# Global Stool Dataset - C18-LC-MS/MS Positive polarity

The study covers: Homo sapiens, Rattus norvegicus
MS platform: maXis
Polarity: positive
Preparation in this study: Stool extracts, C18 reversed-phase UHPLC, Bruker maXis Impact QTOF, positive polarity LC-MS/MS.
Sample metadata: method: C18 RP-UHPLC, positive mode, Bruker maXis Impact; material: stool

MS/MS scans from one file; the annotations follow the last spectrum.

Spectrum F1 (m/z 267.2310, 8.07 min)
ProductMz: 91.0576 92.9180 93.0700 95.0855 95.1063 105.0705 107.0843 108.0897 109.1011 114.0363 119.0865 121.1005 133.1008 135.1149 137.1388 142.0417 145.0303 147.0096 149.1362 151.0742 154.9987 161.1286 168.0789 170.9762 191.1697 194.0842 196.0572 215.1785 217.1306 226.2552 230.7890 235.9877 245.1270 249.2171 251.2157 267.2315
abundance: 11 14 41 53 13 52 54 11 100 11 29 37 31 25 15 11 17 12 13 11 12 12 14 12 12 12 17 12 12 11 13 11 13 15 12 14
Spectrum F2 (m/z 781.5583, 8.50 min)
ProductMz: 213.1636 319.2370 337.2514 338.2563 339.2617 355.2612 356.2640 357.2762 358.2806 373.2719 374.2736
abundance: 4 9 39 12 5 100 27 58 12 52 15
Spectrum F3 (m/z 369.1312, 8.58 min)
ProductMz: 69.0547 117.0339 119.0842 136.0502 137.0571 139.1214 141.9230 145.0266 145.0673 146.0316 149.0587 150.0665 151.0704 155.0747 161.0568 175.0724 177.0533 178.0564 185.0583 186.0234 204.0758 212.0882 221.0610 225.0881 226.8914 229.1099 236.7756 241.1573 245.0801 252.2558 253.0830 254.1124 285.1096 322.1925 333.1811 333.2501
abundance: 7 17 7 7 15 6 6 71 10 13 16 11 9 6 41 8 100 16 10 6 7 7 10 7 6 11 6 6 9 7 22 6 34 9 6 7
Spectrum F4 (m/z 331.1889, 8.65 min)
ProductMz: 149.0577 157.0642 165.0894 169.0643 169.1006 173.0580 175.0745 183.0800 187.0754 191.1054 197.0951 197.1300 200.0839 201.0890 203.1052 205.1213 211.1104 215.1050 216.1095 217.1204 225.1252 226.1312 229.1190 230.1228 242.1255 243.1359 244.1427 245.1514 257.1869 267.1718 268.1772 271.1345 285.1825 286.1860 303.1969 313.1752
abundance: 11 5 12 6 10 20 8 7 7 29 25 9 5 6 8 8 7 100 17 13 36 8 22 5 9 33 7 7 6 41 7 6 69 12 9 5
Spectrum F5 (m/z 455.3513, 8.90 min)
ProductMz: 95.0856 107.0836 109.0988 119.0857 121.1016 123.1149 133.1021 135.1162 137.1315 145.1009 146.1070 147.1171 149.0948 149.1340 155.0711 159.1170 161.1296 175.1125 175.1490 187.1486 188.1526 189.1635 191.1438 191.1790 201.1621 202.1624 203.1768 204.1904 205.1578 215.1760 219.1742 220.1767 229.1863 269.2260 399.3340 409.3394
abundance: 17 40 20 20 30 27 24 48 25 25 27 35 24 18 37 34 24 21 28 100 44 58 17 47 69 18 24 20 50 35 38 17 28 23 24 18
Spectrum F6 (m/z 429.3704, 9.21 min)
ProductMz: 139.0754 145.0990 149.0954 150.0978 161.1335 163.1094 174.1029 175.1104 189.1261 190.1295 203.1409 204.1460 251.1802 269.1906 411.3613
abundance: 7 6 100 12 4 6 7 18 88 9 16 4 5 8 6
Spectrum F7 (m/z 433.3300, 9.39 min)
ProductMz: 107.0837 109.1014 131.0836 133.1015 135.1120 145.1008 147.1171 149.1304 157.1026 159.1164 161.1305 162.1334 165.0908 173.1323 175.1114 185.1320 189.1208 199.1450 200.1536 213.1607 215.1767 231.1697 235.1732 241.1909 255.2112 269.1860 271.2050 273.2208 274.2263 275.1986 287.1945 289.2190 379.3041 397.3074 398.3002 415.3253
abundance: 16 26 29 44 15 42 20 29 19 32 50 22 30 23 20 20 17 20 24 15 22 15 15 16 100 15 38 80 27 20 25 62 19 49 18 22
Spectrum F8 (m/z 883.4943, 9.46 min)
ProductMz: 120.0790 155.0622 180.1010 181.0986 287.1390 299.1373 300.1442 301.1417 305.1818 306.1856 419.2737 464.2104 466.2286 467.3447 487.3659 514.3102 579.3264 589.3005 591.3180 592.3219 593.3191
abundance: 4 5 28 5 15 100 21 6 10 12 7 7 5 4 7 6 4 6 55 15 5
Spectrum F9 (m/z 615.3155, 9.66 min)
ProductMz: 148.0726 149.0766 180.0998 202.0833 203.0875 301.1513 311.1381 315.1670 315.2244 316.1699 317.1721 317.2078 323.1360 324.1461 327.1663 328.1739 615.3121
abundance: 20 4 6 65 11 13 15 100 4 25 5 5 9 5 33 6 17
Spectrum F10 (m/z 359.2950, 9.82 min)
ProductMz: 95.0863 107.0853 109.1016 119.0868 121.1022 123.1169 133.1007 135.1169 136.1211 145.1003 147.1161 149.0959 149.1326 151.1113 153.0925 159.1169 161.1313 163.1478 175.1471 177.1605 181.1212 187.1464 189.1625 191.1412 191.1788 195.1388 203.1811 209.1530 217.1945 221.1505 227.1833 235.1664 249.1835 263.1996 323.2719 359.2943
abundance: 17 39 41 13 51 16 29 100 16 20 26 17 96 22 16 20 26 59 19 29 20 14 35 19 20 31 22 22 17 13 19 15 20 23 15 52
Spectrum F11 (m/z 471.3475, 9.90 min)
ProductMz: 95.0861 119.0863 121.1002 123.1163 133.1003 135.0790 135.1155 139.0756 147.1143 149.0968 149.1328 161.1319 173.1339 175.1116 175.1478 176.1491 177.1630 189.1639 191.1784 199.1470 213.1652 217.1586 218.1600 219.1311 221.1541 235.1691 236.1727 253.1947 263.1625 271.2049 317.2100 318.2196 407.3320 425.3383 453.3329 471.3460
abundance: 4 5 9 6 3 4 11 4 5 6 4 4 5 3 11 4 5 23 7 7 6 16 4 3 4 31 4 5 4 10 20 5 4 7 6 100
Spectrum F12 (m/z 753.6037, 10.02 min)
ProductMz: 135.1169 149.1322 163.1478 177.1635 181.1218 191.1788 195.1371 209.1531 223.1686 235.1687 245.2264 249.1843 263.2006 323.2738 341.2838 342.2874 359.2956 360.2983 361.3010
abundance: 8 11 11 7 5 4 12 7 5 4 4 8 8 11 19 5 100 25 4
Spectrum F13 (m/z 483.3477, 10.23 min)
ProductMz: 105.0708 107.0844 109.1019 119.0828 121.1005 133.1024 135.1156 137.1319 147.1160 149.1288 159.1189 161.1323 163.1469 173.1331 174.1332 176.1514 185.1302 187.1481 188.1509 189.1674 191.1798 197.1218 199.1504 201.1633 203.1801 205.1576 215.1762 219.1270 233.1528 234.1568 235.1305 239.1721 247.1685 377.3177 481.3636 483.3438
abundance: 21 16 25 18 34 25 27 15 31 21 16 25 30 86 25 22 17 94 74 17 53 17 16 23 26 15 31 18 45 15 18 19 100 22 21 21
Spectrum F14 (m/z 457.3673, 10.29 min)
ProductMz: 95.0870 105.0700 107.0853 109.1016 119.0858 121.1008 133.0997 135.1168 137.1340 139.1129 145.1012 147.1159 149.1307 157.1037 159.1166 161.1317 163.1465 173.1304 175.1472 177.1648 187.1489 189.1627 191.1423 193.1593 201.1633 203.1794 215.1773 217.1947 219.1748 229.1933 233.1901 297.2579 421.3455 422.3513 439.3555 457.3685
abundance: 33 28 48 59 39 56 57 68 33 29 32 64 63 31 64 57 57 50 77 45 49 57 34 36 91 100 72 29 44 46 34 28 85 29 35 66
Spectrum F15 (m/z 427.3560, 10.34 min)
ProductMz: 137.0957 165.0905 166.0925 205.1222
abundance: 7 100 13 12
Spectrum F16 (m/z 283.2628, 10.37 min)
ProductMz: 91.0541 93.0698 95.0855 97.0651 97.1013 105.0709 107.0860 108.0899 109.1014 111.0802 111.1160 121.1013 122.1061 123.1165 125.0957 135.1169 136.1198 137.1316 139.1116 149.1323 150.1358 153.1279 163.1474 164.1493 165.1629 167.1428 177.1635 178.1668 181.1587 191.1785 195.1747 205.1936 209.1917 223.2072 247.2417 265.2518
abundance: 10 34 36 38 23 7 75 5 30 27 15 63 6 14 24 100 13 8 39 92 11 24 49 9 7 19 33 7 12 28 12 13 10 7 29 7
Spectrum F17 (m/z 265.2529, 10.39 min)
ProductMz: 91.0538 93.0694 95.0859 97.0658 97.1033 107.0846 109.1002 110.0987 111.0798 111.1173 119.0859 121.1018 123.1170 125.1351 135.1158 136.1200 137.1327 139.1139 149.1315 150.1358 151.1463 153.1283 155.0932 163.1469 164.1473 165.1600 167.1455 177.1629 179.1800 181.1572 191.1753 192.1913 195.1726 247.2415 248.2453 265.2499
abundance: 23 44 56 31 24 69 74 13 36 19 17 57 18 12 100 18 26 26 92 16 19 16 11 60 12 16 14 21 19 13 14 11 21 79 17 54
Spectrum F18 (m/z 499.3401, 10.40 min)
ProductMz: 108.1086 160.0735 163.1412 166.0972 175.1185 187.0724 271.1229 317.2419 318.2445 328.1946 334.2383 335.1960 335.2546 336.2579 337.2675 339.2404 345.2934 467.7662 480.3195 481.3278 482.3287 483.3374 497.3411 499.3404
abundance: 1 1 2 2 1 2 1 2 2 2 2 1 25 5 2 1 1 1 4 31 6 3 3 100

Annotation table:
F1 (267.2310): The ion is C17H31O2+. Estimated probability 0.99.
Peaks: 93.0700 C7H9+; 95.0855 C7H11+; 105.0705 C8H9+; 107.0843 C8H11+; 109.1011 C8H13+; 121.1005 C9H13+; 133.1008 C10H13+; 135.1149 C10H15+; 215.1785 C16H23+; 267.2315 precursor
F2 (781.5583): The ion is C48H77O8+.
Peaks: 213.1636 C16H21+; 337.2514 C24H33O+; 355.2612 C24H35O2+; 357.2762 C24H37O2+; 373.2719 C24H37O3+
F3 (369.1312): [M+H]+ of C21H20O6: curcumin, COc1cc(C=CC(=O)CC(=O)C=Cc2ccc(O)c(OC)c2)ccc1O, or an isomer much like it.
Peaks: 117.0339 C8H5O+; 119.0842 C9H11+; 145.0266 C9H5O2+; 149.0587 C9H9O2+; 177.0533 C10H9O3+; 185.0583 C12H9O2+; 245.0801 C14H13O4+; 253.0830 C16H13O3+; 285.1096 C17H17O4+
Chance of each structure for C21H20O6 [M+H]+: curcumin, COc1cc(C=CC(=O)CC(=O)C=Cc2ccc(O)c(OC)c2)ccc1O, p=0.41; other, p=0.59
F4 (331.1889): C20H26O4, seen as [M+H]+. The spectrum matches carnosol, CC(C)c1cc2c(c(O)c1O)C13CCCC(C)(C)C1CC2OC3=O (MSI level 2).
Peaks: 165.0894 C10H13O2+; 169.0643 C12H9O+; 169.1006 C13H13+; 173.0580 C11H9O2+; 175.0745 C11H11O2+; 183.0800 C13H11O+; 187.0754 C12H11O2+; 191.1054 C12H15O2+; 197.0951 C14H13O+; 201.0890 C13H13O2+; 203.1052 C13H15O2+; 205.1213 C13H17O2+; 211.1104 C15H15O+; 215.1050 C14H15O2+; 217.1204 C14H17O2+; 225.1252 C16H17O+; 243.1359 C16H19O2+; 245.1514 C16H21O2+; 257.1869 C18H25O+; 267.1718 C19H23O+; 285.1825 C19H25O2+
F5 (455.3513): The ion is C30H47O3+.
Peaks: 95.0856 C7H11+; 119.0857 C9H11+; 121.1016 C9H13+; 135.1162 C10H15+; 137.1315 C10H17+; 145.1009 C11H13+; 147.1171 C11H15+; 149.0948 C10H13O+; 159.1170 C12H15+; 187.1486 C14H19+; 189.1635 C14H21+; 191.1438 C13H19O+; 191.1790 C14H23+; 201.1621 C15H21+; 205.1578 C14H21O+; 219.1742 C15H23O+; 269.2260 C20H29+
F6 (429.3704): The ion is C29H49O2+. Class: Prenol lipids.
Peaks: 139.0754 C8H11O2+; 149.0954 C10H13O+; 175.1104 C12H15O+; 189.1261 C13H17O+; 203.1409 C14H19O+; 411.3613 C29H47O+
Chance of each structure for C29H48O2 [M+H]+: CC(C)=CCCC(C)CCCC(C)CCCC1(C)CCc2c(C)c(O)c(C)c(C)c2O1, p=0.09; Cc1cc(C)c2c(c1C)OC(C)(CCCC(C)CCCC(C)CCCC1(C)CO1)CC2 (in silico), p=0.06; Cc1cc(C)c2c(c1C)OC(C)(CCCC(C)CCCC(C)CCCC(C)C=O)CC2 (in silico), p=0.04; other, p=0.81
F7 (433.3300): The ion is C27H45O4+. Estimated probability 0.99.
Peaks: 109.1014 C8H13+; 133.1015 C10H13+; 145.1008 C11H13+; 147.1171 C11H15+; 159.1164 C12H15+; 161.1305 C12H17+; 165.0908 C10H13O2+; 173.1323 C13H17+; 175.1114 C12H15O+; 185.1320 C14H17+; 255.2112 C19H27+; 271.2050 C19H27O+; 273.2208 C19H29O+; 275.1986 C18H27O2+; 397.3074 C27H41O2+
F8 (883.4943): Not annotated.
F9 (615.3155): Ion C33H44N4NaO6+, likely [M+Na]+ of C33H44N4O6; structure open.
Peaks: 148.0726 C7H11NNaO+; 202.0833 C10H13NNaO2+; 615.3121 precursor
Chance of each structure for C33H44N4O6 [M+Na]+: C=CC1=C(C)C(Cc2[nH]c(CC3=C(CCC(=O)O)C(C)C(=CC4NC(=O)C(C)C4CC)N3)c(CCC(=O)O)c2C)NC1=O, p=0.14; other, p=0.86
F10 (359.2950): [M+H-H2O]+ of Lithocholic acid (C24H40O3); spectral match. CC(CCC(=O)O)C1CCC2C3CCC4CC(O)CCC4(C)C3CCC12C.
Peaks: 95.0863 C7H11+; 107.0853 C8H11+; 109.1016 C8H13+; 123.1169 C9H15+; 133.1007 C10H13+; 135.1169 C10H15+; 145.1003 C11H13+; 147.1161 C11H15+; 149.0959 C10H13O+; 149.1326 C11H17+; 151.1113 C10H15O+; 159.1169 C12H15+; 161.1313 C12H17+; 163.1478 C12H19+; 175.1471 C13H19+; 181.1212 C11H17O2+; 187.1464 C14H19+; 189.1625 C14H21+; 191.1412 C13H19O+; 195.1388 C12H19O2+; 209.1530 C13H21O2+; 217.1945 C16H25+; 235.1664 C15H23O2+; 249.1835 C16H25O2+; 263.1996 C17H27O2+; 323.2719 C24H35+; 359.2943 precursor
F11 (471.3475): enoxolone, C30H46O4, [M+H]+, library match (level 2). SMILES CC1(C(=O)O)CCC2(C)CCC3(C)C(=CC(=O)C4C5(C)CCC(O)C(C)(C)C5CCC43C)C2C1 Alternative with the same formula: CC1(C(=O)O)CCC2(C)CCC3(C)C(=C2C1)CC(=O)C1C2(C)CCC(O)C(C)(C)C2CCC13C.
Peaks: 95.0861 C7H11+; 119.0863 C9H11+; 121.1002 C9H13+; 123.1163 C9H15+; 133.1003 C10H13+; 135.0790 C9H11O+; 135.1155 C10H15+; 149.1328 C11H17+; 161.1319 C12H17+; 175.1116 C12H15O+; 175.1478 C13H19+; 177.1630 C13H21+; 189.1639 C14H21+; 191.1784 C14H23+; 199.1470 C15H19+; 217.1586 C15H21O+; 235.1691 C15H23O2+; 253.1947 C19H25+; 263.1625 C16H23O3+; 271.2049 C19H27O+; 317.2100 C20H29O3+; 407.3320 C29H43O+; 425.3383 C29H45O2+; 453.3329 C30H45O3+; 471.3460 precursor
F12 (753.6037): The ion is C48H81O6+.
Peaks: 135.1169 C10H15+; 149.1322 C11H17+; 163.1478 C12H19+; 177.1635 C13H21+; 181.1218 C11H17O2+; 191.1788 C14H23+; 195.1371 C12H19O2+; 209.1531 C13H21O2+; 223.1686 C14H23O2+; 235.1687 C15H23O2+; 245.2264 C18H29+; 249.1843 C16H25O2+; 263.2006 C17H27O2+; 323.2738 C24H35+; 341.2838 C24H37O+; 359.2956 C24H39O2+
F13 (483.3477): The ion is C31H47O4+.
Peaks: 107.0844 C8H11+; 109.1019 C8H13+; 121.1005 C9H13+; 135.1156 C10H15+; 137.1319 C10H17+; 147.1160 C11H15+; 161.1323 C12H17+; 163.1469 C12H19+; 173.1331 C13H17+; 185.1302 C14H17+; 187.1481 C14H19+; 191.1798 C14H23+; 201.1633 C15H21+; 203.1801 C15H23+; 205.1576 C14H21O+; 233.1528 C15H21O2+; 235.1305 C14H19O3+; 247.1685 C16H23O2+; 377.3177 C28H41+; 483.3438 precursor
F14 (457.3673): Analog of Soyaspongenol C (CC1(C)C=CC2(C)CCC3(C)C(=CCC4C5(C)CCC(O)C(C)(CO)C5CCC43C)C2C1); mass difference +15.9949, +O. 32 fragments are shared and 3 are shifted. Likely C30H48O3, observed as [M+H]+. Likely change: an extra oxygen (hydroxylated or oxidized form). The link is tentative.
Peaks: 105.0700 C8H9+; 107.0853 C8H11+; 109.1016 C8H13+; 119.0858 C9H11+; 121.1008 C9H13+; 133.0997 C10H13+; 135.1168 C10H15+; 145.1012 C11H13+; 147.1159 C11H15+; 149.1307 C11H17+; 159.1166 C12H15+; 161.1317 C12H17+; 163.1465 C12H19+; 173.1304 C13H17+; 175.1472 C13H19+; 187.1489 C14H19+; 189.1627 C14H21+; 191.1423 C13H19O+; 193.1593 C13H21O+; 201.1633 C15H21+; 203.1794 C15H23+; 215.1773 C16H23+; 217.1947 C16H25+; 219.1748 C15H23O+; 229.1933 C17H25+; 233.1901 C16H25O+; 439.3555 C30H47O2+; 457.3685 precursor
F15 (427.3560): The ion is C29H47O2+. Class: Prenol lipids. Estimated probability 1.00.
Peaks: 137.0957 C9H13O+; 165.0905 C10H13O2+; 205.1222 C13H17O2+
Chance of each structure for C29H46O2 [M+H]+: CC(C)=CCCC(C)=CCCC(C)CCCC1(C)CCc2c(C)c(O)c(C)c(C)c2O1, p=0.46; CC(C)=CCCC(C)=CCCC(C)=CCCC(C)CCc1c(C)c(O)c(C)c(C)c1O, p=0.06; other, p=0.48
F16 (283.2628): The ion is C18H35O2+. Estimated probability 1.00.
Peaks: 91.0541 C7H7+; 93.0698 C7H9+; 95.0855 C7H11+; 97.0651 C6H9O+; 97.1013 C7H13+; 107.0860 C8H11+; 109.1014 C8H13+; 111.0802 C7H11O+; 111.1160 C8H15+; 121.1013 C9H13+; 123.1165 C9H15+; 125.0957 C8H13O+; 135.1169 C10H15+; 137.1316 C10H17+; 139.1116 C9H15O+; 149.1323 C11H17+; 153.1279 C10H17O+; 165.1629 C12H21+; 167.1428 C11H19O+; 181.1587 C12H21O+; 195.1747 C13H23O+; 205.1936 C15H25+; 247.2417 C18H31+; 265.2518 C18H33O+
F17 (265.2529): The ion is C18H33O+. Estimated probability 1.00.
Peaks: 91.0538 C7H7+; 93.0694 C7H9+; 95.0859 C7H11+; 107.0846 C8H11+; 109.1002 C8H13+; 111.0798 C7H11O+; 111.1173 C8H15+; 119.0859 C9H11+; 121.1018 C9H13+; 123.1170 C9H15+; 135.1158 C10H15+; 137.1327 C10H17+; 149.1315 C11H17+; 151.1463 C11H19+; 163.1469 C12H19+; 177.1629 C13H21+; 179.1800 C13H23+; 181.1572 C12H21O+; 195.1726 C13H23O+; 247.2415 C18H31+; 265.2499 precursor
F18 (499.3401): Ion C29H48NaO5+, likely [M+Na]+ of C29H48O5; structure open.
Peaks: 187.0724 C10H12NaO2+; 317.2419 C19H34NaO2+; 337.2675 C19H38NaO3+; 481.3278 C29H46NaO4+; 499.3404 precursor
Chance of each structure for C29H48O5 [M+Na]+: CC1=C(C)C(=O)C(CCC(C)(O)CCCC(C)CCCC(C)CCCC(C)C(=O)O)=C(C)C1=O, p=0.20; Cc1c(C)c2c(c(C)c1O)CCC(C)(CCCC(C)CCCC(C)(O)CCCC(C)C(=O)O)O2 (in silico), p=0.14; other, p=0.66
